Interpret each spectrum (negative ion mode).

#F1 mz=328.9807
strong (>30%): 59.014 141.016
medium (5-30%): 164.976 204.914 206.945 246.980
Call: No annotation. Retention 354 s. CE 30.

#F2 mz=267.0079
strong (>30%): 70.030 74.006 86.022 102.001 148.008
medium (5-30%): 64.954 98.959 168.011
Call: Ion C7H11N2O5S2-, likely [M-H]- of C7H12N2O5S2; structure open. Likely class: Carboxylic acids and derivatives. Retention 374 s. CE 30.
Chance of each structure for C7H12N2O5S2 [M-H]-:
  NC(CSSCC(NC=O)C(=O)O)C(=O)O (in silico) (14%)
  NC(CSSCC(N)(C=O)C(=O)O)C(=O)O (5%)
  NC(CSSC(C=O)C(N)C(=O)O)C(=O)O (4%)
  other (77%)
Peaks:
  64.954 = HS2-
  70.030 = C3H4NO-
  74.006 = C2H4NS-
  98.959 = H3O2S2-
  102.001 = C3H4NOS-
  148.008 = C4H6NO3S-
  168.011 = C7H6NO2S- loss of H5NO3S

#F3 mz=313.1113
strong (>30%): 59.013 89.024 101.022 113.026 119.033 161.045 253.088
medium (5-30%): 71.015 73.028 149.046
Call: Ion C11H21O10-, likely [M+CH3COO]- of C9H18O8; structure open. Retention 311 s. CE 30.
Chance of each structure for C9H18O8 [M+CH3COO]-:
  OCC(O)COC1OC(CO)C(O)C(O)C1O (27%)
  2-(alpha-galactosyl)glycerol, OCC(CO)OC1OC(CO)C(O)C(O)C1O (12%)
  3-(2,3-dihydroxypropoxy)-6-(hydroxymethyl)oxane-2,4,5-triol, OCC(O)COC1C(O)OC(CO)C(O)C1O (7%)
  6-(2,3-dihydroxypropoxymethyl)oxane-2,3,4,5-tetrol, OCC(O)COCC1OC(O)C(O)C(O)C1O (4%)
  CC(O)(CO)OC1OC(CO)C(O)C(O)C1O (3%)
  other (47%)
Peaks:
  59.013 = C2H3O2-
  71.015 = C3H3O2-
  73.028 = C3H5O2-
  89.024 = C3H5O3-
  119.033 = C4H7O4-
  149.046 = C5H9O5-
  161.045 = C6H9O5-

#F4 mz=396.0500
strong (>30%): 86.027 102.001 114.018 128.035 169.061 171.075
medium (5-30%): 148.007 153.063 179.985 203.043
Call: Ion C12H18N3O8S2-, likely [M-H]- of C12H19N3O8S2; structure open. Likely class: Carboxylic acids and derivatives. Retention 424 s. CE 30.
Chance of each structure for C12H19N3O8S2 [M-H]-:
  NC(CCC(=O)NC(CSSCC(NC=O)C(=O)O)C(=O)O)C(=O)O (in silico) (16%)
  other (84%)
Peaks:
  102.001 = C3H4NOS-
  114.018 = C4H4NO3-
  128.035 = C5H6NO3-
  148.007 = C4H6NO3S-
  169.061 = C7H9N2O3-

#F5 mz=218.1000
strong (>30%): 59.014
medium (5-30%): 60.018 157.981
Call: Composition C9H16NO5-; not identified further. Retention 284 s. CE 30.
Peaks:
  59.014 = C2H3O2-

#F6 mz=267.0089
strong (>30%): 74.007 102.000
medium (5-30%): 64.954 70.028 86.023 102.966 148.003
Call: Ion C7H11N2O5S2-, likely [M-H]- of C7H12N2O5S2; structure open. Likely class: Carboxylic acids and derivatives. Retention 375 s. CE 30.
Chance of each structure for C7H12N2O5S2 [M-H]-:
  NC(CSSCC(NC=O)C(=O)O)C(=O)O (in silico) (14%)
  NC(CSSCC(N)(C=O)C(=O)O)C(=O)O (5%)
  NC(CSSC(C=O)C(N)C(=O)O)C(=O)O (4%)
  other (77%)
Peaks:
  64.954 = HS2-
  70.028 = C3H4NO-
  74.007 = C2H4NS-
  86.023 = C3H4NO2-

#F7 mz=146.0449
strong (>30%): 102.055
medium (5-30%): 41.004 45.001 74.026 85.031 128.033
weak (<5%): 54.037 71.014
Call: C5H9NO4, seen as [M-H]-. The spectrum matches glutamic acid, O=C(O)C(N)CCC(=O)O (MSI level 2). (Organic acids and derivatives / Carboxylic acids and derivatives). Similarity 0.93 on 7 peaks. Retention 381 s. CE 30.
Peaks:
  41.004 = C2HO-
  54.037 = C3H4N- loss of C2H4O4
  74.026 = C2H4NO2- glycinate
  102.055 = C4H8NO2- loss of CO2

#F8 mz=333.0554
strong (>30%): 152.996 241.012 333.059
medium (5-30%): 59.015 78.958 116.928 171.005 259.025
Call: Ion C9H18O11P-, likely [M-H]- of C9H19O11P; structure open. Likely class: Glycerophospholipids. Retention 416 s. CE 30.
Chance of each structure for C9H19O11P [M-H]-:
  Glycerylphosphoinositol, O=P(O)(OCC(O)CO)OC1C(O)C(O)C(O)C(O)C1O (49%)
  O=P(O)(OCC(O)CO)OC1OC(CO)C(O)C(O)C1O (7%)
  O=P(O)(OC(CO)CO)OC1C(O)C(O)C(O)C(O)C1O (in silico) (3%)
  other (41%)
Peaks:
  59.015 = C2H3O2-
  78.958 = O3P-
  152.996 = C3H6O5P-
  171.005 = C3H8O6P-
  241.012 = C6H10O8P- loss of C3H8O3
  259.025 = C6H12O9P- loss of C3H6O2
  333.059 = precursor

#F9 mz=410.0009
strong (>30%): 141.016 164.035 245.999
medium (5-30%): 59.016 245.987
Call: Not annotated. Retention 363 s. CE 30.

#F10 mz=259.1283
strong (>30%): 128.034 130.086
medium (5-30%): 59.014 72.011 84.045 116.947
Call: Composition C11H19N2O5-; not identified further. Likely class: Carboxylic acids and derivatives. Retention 337 s. CE 30.
Peaks:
  59.014 = C2H3O2-
  84.045 = C4H6NO-
  128.034 = C5H6NO3-
  130.086 = C6H12NO2-

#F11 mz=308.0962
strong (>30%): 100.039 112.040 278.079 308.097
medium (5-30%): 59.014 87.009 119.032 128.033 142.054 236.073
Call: Ion C11H18NO9-, likely [M-H]- of C11H19NO9; structure open. Retention 342 s. CE 30.
Chance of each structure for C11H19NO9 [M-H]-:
  CC(=O)NC1C(OC(CO)C(=O)O)OC(CO)C(O)C1O (in silico) (15%)
  CC(=O)N(C(CO)C(=O)O)C1OC(CO)C(O)C(O)C1O (4%)
  other (81%)
Peaks:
  59.014 = C2H3O2-
  87.009 = C3H3O3-
  100.039 = C4H6NO2-
  112.040 = C5H6NO2-
  128.033 = C5H6NO3-
  308.097 = precursor

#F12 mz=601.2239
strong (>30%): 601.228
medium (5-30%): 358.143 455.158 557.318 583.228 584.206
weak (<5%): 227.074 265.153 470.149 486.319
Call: C28H32F3N8O2S- fits the precursor and fragments; [M-H]- of C28H33F3N8O2S. Structure not assigned. Retention 430 s. CE 30.
Peaks:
  583.228 = C28H30F3N8OS- loss of H2O
  584.206 = C28H29F3N7O2S- loss of NH3
  601.228 = precursor

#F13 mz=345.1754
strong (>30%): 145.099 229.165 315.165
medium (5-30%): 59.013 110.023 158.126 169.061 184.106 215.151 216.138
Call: Ion C14H25N4O6-, likely [M-H]- of C14H26N4O6; structure open. Likely class: Polypeptides. Retention 398 s. CE 30.
Chance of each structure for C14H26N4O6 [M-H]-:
  CC(=O)NC(C)C(=O)NC(CO)C(=O)NC(CCCCN)C(=O)O (in silico) (14%)
  other (86%)
Peaks:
  59.013 = C2H3O2-
  145.099 = C6H13N2O2-
  169.061 = C7H9N2O3-
  215.151 = C9H19N4O2-
  229.165 = C10H21N4O2-
  315.165 = C13H23N4O5- loss of CH2O

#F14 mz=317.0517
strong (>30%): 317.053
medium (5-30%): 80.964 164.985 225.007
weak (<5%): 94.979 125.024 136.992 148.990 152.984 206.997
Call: Ion C9H17O10S-, likely [M-H]- of C9H18O10S; structure open. Retention 348 s. CE 30.
Chance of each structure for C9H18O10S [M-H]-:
  O=S(=O)(O)CC1OC(OCC(O)CO)C(O)C(O)C1O (44%)
  O=S(=O)(O)CC1OC(OC(CO)CO)C(O)C(O)C1O (19%)
  other (37%)
Peaks:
  80.964 = HO3S-
  125.024 = C6H5O3-
  136.992 = C3H5O4S-
  148.990 = C4H5O4S-
  164.985 = C4H5O5S-
  206.997 = C6H7O6S-
  225.007 = C6H9O7S- loss of C3H8O3
  317.053 = precursor

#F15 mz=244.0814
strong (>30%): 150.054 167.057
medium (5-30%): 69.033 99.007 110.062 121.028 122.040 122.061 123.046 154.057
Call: Composition C10H14NO6-; not identified further. Retention 321 s. CE 30.
Peaks:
  69.033 = C4H5O-
  110.062 = C6H8NO-
  121.028 = C7H5O2-
  122.061 = C7H8NO-
  123.046 = C7H7O2-
  150.054 = C8H8NO2- loss of C2H6O4
  167.057 = C5H11O6- loss of C5H3N

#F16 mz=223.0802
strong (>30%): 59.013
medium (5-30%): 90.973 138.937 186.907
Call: Composition C8H15O7-; not identified further. Retention 304 s. CE 30.
Peaks:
  59.013 = C2H3O2-

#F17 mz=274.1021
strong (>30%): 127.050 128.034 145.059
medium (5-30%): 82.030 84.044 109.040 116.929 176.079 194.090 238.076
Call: Composition C10H16N3O6-; not identified further. Retention 413 s. CE 30.
Peaks:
  82.030 = C4H4NO-
  84.044 = C4H6NO-
  109.040 = C5H5N2O-
  127.050 = C5H7N2O2-
  128.034 = C5H6NO3-

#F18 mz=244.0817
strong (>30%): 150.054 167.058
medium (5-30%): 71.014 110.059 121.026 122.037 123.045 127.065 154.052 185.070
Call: Ion C10H14NO6-, likely [M-H]- of C10H15NO6; structure open. Retention 317 s. CE 30.
Chance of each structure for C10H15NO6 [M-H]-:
  COC1CC2C(=O)NC(CO)(C(=O)O)C2(C)O1 (7%)
  Mycosporine glycine, COC1=C(NCC(=O)O)CC(O)(CO)CC1=O (6%)
  other (87%)
Peaks:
  71.014 = C3H3O2-
  110.059 = C6H8NO-
  123.045 = C7H7O2-
  150.054 = C8H8NO2- loss of C2H6O4
  154.052 = C7H8NO3- loss of C3H6O3

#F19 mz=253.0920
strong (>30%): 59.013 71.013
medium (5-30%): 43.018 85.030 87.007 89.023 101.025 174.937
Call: Composition C9H17O8-; not identified further. Retention 290 s. CE 30.
Chance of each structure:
  2-(alpha-galactosyl)glycerol, OCC(CO)OC1OC(CO)C(O)C(O)C1O as [M-H]- (27%)
  3-ethoxy-6-(hydroxymethyl)oxane-2,4,5-triol, CCOC1C(O)OC(CO)C(O)C1O as [M+HCOO]- (5%)
  Methyl beta-galactoside, COC1OC(CO)C(O)C(O)C1O as [M+CH3COO]- (5%)
  6-(ethoxymethyl)oxane-2,3,4,5-tetrol, CCOCC1OC(O)C(O)C(O)C1O as [M+HCOO]- (4%)
  Quebrachitol, COC1C(O)C(O)C(O)C(O)C1O as [M+CH3COO]- (3%)
  other (56%)
Peaks:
  43.018 = C2H3O-
  59.013 = C2H3O2-
  71.013 = C3H3O2-
  85.030 = C4H5O2-
  87.007 = C3H3O3-
  89.023 = C3H5O3-
  101.025 = C4H5O3-

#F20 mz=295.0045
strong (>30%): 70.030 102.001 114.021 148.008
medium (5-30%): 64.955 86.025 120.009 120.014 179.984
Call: Ion C8H11N2O6S2-, likely [M-H]- of C8H12N2O6S2; structure open. Likely class: Carboxylic acids and derivatives. Retention 347 s. CE 30.
Chance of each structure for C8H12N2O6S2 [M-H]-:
  O=CNC(CSSCC(NC=O)C(=O)O)C(=O)O (48%)
  O=CNC(CSSCC(C=O)NC(=O)O)C(=O)O (12%)
  NC(CSSCC(C(=O)O)N(C=O)C=O)C(=O)O (6%)
  other (34%)
Peaks:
  70.030 = C3H4NO-
  86.025 = C3H4NO2-
  102.001 = C3H4NOS-
  148.008 = C4H6NO3S-

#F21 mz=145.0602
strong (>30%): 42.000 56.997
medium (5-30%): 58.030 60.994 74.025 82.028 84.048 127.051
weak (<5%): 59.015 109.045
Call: Composition C5H9N2O3-; not identified further. Likely class: Carboxylic acids and derivatives. Retention 364 s. CE 30.
Peaks:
  42.000 = CNO-
  56.997 = C2HO2- loss of C3H8N2O
  58.030 = C2H4NO- loss of C3H5NO2
  59.015 = C2H3O2- loss of C3H6N2O
  60.994 = CHO3- loss of C4H8N2
  74.025 = C2H4NO2- loss of C3H5NO
  82.028 = C4H4NO- loss of CH5NO2
  127.051 = C5H7N2O2- loss of H2O

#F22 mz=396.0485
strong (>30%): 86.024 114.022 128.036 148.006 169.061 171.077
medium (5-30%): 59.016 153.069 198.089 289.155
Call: Ion C12H18N3O8S2-, likely [M-H]- of C12H19N3O8S2; structure open. Likely class: Carboxylic acids and derivatives. Retention 429 s. CE 30.
Chance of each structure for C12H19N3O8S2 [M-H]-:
  NC(CCC(=O)NC(CSSCC(NC=O)C(=O)O)C(=O)O)C(=O)O (in silico) (16%)
  other (84%)
Peaks:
  59.016 = C2H3O2-
  86.024 = C3H4NO2-
  128.036 = C5H6NO3-
  148.006 = C4H6NO3S-
  169.061 = C7H9N2O3-
  171.077 = C7H11N2O3-

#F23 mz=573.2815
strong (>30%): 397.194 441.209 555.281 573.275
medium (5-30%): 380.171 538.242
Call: Unassigned. Retention 332 s. CE 30.

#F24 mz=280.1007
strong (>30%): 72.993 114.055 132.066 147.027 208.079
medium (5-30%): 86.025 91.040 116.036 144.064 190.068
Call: Composition C10H18NO8-; not identified further. Retention 383 s. CE 30.
Peaks:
  72.993 = C2HO3-
  86.025 = C3H4NO2-
  91.040 = C3H7O3-
  114.055 = C5H8NO2-
  116.036 = C4H6NO3-
  132.066 = C5H10NO3-

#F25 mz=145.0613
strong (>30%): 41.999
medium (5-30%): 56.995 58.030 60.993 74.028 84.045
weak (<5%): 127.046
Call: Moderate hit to Glutamine, N=C(O)CCC(N)C(=O)O; C5H10N2O3 as [M-H]-. The formula is firmer than the structure. Compound class: Organic acids and derivatives / Carboxylic acids and derivatives. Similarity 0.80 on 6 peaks. Retention 371 s. CE 30.
Peaks:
  41.999 = CNO-
  58.030 = C2H4NO- loss of C3H5NO2
  84.045 = C4H6NO- loss of CH3NO2

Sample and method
MS platform: ABI Sciex 6600 TripleTOF
Run details: run type: pooled QC; method: HILIC, negative mode; sample source: holobiont; chromatography: HILIC; ACQUITY UPLC BEH Amide (100 x 2.1mm,1.7um); material: Holobiont
Data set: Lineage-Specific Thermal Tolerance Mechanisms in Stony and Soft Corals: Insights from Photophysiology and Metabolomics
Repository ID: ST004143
